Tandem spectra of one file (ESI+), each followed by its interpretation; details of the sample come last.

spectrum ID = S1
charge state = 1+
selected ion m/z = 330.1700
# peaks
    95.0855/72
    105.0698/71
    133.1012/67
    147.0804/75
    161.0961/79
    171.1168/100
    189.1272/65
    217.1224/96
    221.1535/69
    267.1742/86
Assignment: The ion is C19H24NO4+. Observed at 183 s.
Annotated peaks: 95.0855 C7H11+; 105.0698 C8H9+; 147.0804 C10H11O+; 161.0961 C11H13O+; 171.1168 C13H15+; 189.1272 C13H17O+; 217.1224 C14H17O2+; 221.1535 C14H21O2+

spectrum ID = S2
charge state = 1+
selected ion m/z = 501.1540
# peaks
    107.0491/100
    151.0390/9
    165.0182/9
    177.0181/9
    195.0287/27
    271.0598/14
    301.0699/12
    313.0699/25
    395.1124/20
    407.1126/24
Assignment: Ion C29H25O8+, likely [M+H]+ of C29H24O8; structure open. Class: Diarylheptanoids. Observed at 274 s.
Possible structures for C29H24O8 [M+H]+ (probability): gericudranin D, O=C1c2c(O)c(Cc3ccc(O)cc3)c(O)c(Cc3ccc(O)cc3)c2OC(c2ccc(O)cc2)C1O, p=0.13; other, p=0.87
Annotated peaks: 107.0491 C7H7O+; 151.0390 C8H7O3+; 165.0182 C8H5O4+; 177.0181 C9H5O4+; 195.0287 C9H7O5+; 271.0598 C15H11O5+; 301.0699 C16H13O6+; 313.0699 C17H13O6+; 395.1124 C22H19O7+; 407.1126 C23H19O7+ (loss of C6H6O)

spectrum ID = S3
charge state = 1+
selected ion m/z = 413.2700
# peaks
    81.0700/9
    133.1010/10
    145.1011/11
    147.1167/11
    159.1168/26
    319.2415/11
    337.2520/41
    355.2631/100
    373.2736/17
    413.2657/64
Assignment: Formula C26H36O4 ([M+H]+), rings plus double bonds: 9. No structure assigned. Observed at 277 s.
Annotated peaks: 81.0700 C6H9+; 145.1011 C11H13+; 147.1167 C11H15+; 159.1168 C12H15+; 319.2415 C24H31+ (loss of C2H6O4); 337.2520 C24H33O+ (loss of C2H4O3); 355.2631 C24H35O2+ (loss of C2H2O2); 413.2657 C26H37O4+ precursor

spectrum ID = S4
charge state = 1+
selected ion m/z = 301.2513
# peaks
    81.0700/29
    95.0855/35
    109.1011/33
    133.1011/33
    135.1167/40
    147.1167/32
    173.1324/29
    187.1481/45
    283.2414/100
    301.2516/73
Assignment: The ion is C21H33O+. Class: Steroids and steroid derivatives. Observed at 265 s.
Annotated peaks: 81.0700 C6H9+; 95.0855 C7H11+; 109.1011 C8H13+; 135.1167 C10H15+; 147.1167 C11H15+; 173.1324 C13H17+; 187.1481 C14H19+; 283.2414 C21H31+ (loss of H2O); 301.2516 C21H33O+ precursor

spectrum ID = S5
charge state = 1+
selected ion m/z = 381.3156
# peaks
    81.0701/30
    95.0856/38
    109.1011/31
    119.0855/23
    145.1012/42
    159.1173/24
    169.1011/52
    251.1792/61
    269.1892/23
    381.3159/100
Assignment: The ion is C27H41O+. Class: Steroids and steroid derivatives. Observed at 295 s.
Annotated peaks: 81.0701 C6H9+; 95.0856 C7H11+; 109.1011 C8H13+; 119.0855 C9H11+; 145.1012 C11H13+; 159.1173 C12H15+; 169.1011 C13H13+; 251.1792 C19H23+; 269.1892 C19H25O+; 381.3159 C27H41O+ precursor

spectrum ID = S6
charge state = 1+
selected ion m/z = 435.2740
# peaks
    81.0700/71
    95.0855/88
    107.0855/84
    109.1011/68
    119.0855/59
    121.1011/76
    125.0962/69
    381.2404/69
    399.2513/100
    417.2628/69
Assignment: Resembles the [M+H-H2O]+ spectrum of cholic acid (CC(CCC(=O)O)C1CCC2C3C(O)CC4CC(O)CCC4(C)C3CC(O)C12C, m/z 391.2843); the precursor differs by +CO2. (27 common, 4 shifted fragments) That gives C25H39O6+. The link is tentative. Observed at 216 s.
Annotated peaks: 81.0700 C6H9+; 95.0855 C7H11+; 107.0855 C8H11+; 109.1011 C8H13+; 119.0855 C9H11+; 381.2404 C25H33O3+ (loss of 3 H2O); 399.2513 C25H35O4+ (loss of 2 H2O); 417.2628 C25H37O5+ (loss of H2O)

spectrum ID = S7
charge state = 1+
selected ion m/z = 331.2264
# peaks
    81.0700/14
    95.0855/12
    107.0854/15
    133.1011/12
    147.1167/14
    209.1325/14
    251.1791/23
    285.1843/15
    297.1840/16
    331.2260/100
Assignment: Level 3: related to the [M+H]+ ion of 9-acetyl-17-hydroxy-10,14-dimethyl-20-oxahexacyclo[11.9.0.0<2,10>.0<4,9>.0<14, 19>.0<19,21>]docosane, CC(=O)C12CCCCC1CC1C3CC4OC45CC(O)CCC5(C)C3CCC12C, with -C4H8 (-56.0626 Da). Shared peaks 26, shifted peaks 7. That gives C21H30O3 ([M+H]+). The scaffold is a hypothesis. Observed at 230 s.
Annotated peaks: 81.0700 C6H9+; 95.0855 C7H11+; 107.0854 C8H11+; 147.1167 C11H15+; 251.1791 C19H23+ (loss of C2H8O3); 331.2260 C21H31O3+ precursor

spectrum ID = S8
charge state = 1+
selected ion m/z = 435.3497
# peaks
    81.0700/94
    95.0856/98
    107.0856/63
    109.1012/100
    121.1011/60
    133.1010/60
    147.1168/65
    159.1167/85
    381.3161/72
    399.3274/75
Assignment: The ion is C27H47O4+. Class: Steroids and steroid derivatives. Observed at 242 s.
Annotated peaks: 81.0700 C6H9+; 95.0856 C7H11+; 107.0856 C8H11+; 109.1012 C8H13+; 147.1168 C11H15+; 159.1167 C12H15+; 381.3161 C27H41O+ (loss of 3 H2O); 399.3274 C27H43O2+ (loss of 2 H2O)

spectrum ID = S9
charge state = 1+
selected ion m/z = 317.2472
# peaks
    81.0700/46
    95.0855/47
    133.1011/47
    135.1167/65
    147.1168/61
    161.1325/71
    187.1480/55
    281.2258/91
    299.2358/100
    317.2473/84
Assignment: [M+H]+ of C21H32O2. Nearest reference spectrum pregnenolone, CC(=O)C1CCC2C3CC=C4CC(O)CCC4(C)C3CCC12C; the fit is partial, so an isomer is as likely. Belongs to Steroids and steroid derivatives. Observed at 208 s.
Annotated peaks: 81.0700 C6H9+; 95.0855 C7H11+; 135.1167 C10H15+; 147.1168 C11H15+; 161.1325 C12H17+; 187.1480 C14H19+; 281.2258 C21H29+ (loss of 2 H2O); 299.2358 C21H31O+ (loss of H2O); 317.2473 C21H33O2+ precursor

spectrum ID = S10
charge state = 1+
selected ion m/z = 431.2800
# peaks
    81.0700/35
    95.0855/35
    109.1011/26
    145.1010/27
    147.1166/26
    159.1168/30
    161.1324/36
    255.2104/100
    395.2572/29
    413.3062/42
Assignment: The ion is C24H40NaO5+. Class: Steroids and steroid derivatives. Observed at 253 s.
Annotated peaks: 81.0700 C6H9+; 95.0855 C7H11+; 109.1011 C8H13+; 145.1010 C11H13+; 147.1166 C11H15+; 159.1168 C12H15+; 161.1324 C12H17+; 255.2104 C19H27+

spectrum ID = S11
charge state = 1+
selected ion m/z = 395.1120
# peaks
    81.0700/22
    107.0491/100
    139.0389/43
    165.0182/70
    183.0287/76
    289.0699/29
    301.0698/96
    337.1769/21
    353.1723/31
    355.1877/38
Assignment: Ion C22H19O7+, likely [M+H]+ of C22H18O7; structure open. Observed at 237 s.
Annotated peaks: 81.0700 C6H9+; 107.0491 C7H7O+; 139.0389 C7H7O3+; 165.0182 C8H5O4+; 183.0287 C8H7O5+; 289.0699 C15H13O6+; 301.0698 C16H13O6+ (loss of C6H6O)

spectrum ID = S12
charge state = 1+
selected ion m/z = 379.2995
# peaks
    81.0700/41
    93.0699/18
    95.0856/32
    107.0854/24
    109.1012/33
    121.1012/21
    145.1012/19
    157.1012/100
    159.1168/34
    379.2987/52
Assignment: The ion is C27H39O+. Class: Steroids and steroid derivatives. Observed at 202 s.
Annotated peaks: 81.0700 C6H9+; 93.0699 C7H9+; 95.0856 C7H11+; 107.0854 C8H11+; 109.1012 C8H13+; 145.1012 C11H13+; 157.1012 C12H13+; 159.1168 C12H15+; 379.2987 C27H39O+ precursor

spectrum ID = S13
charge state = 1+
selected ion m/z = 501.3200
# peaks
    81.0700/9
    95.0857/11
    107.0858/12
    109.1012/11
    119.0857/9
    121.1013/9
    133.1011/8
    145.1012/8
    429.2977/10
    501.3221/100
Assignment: The ion is C30H45O6+. Observed at 224 s.
Annotated peaks: 81.0700 C6H9+; 95.0857 C7H11+; 107.0858 C8H11+; 109.1012 C8H13+; 119.0857 C9H11+; 145.1012 C11H13+; 429.2977 C27H41O4+ (loss of C3H4O2); 501.3221 C30H45O6+ precursor

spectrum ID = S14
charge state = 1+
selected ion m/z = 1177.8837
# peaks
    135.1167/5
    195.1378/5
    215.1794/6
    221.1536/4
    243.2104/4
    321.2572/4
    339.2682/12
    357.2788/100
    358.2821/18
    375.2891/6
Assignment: No annotation. Observed at 297 s.

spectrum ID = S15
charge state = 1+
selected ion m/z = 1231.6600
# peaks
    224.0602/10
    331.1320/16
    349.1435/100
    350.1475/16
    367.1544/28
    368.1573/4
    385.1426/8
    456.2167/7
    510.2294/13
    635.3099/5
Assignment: No annotation. Observed at 271 s.

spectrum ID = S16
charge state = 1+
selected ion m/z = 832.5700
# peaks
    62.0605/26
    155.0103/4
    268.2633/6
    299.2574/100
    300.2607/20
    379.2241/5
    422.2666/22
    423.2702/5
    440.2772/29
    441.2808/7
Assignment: No confident match or formula. Observed at 298 s.

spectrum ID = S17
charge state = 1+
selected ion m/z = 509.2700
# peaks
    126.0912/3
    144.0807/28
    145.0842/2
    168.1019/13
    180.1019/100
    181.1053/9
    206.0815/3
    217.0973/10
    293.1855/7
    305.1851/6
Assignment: No confident match or formula. Observed at 198 s.

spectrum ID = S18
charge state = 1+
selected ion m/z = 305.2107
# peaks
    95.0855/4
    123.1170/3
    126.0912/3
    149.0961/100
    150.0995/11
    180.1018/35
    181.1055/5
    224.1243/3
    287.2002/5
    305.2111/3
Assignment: The ion is C19H29O3+. Observed at 250 s.
Annotated peaks: 95.0855 C7H11+; 149.0961 C10H13O+; 287.2002 C19H27O2+ (loss of H2O); 305.2111 C19H29O3+ precursor

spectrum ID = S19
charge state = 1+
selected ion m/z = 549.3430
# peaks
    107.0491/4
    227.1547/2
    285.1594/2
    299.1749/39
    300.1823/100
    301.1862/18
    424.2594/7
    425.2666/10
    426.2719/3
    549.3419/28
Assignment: Not annotated. Observed at 221 s.

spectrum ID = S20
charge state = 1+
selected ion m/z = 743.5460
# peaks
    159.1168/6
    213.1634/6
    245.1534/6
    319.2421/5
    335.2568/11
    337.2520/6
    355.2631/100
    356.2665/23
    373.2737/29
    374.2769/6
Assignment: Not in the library, but it fragments like *OC1CCC2(C)C(C1)CC(O)C1C2CC(O)C2(C)C(C(C)CCC(=O)O)CCC12 with * = one 19:2 acyl chain offset by +58.0055 = +C2H2O2. 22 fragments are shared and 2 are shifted. Formula C45H74O8, [M+H]+. Treat the relationship as a lead only. Observed at 258 s.
Annotated peaks: 159.1168 C12H15+; 213.1634 C16H21+; 245.1534 C16H21O2+; 319.2421 C24H31+; 335.2568 C21H35O3+; 337.2520 C24H33O+; 355.2631 C24H35O2+; 373.2737 C24H37O3+

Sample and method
Species: Rattus norvegicus
MS platform: Q Exactive
Preparation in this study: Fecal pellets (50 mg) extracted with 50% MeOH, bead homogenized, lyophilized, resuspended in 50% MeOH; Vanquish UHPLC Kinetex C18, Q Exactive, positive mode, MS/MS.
Sample metadata: material: feces
Study: ONR RatStudy
MassIVE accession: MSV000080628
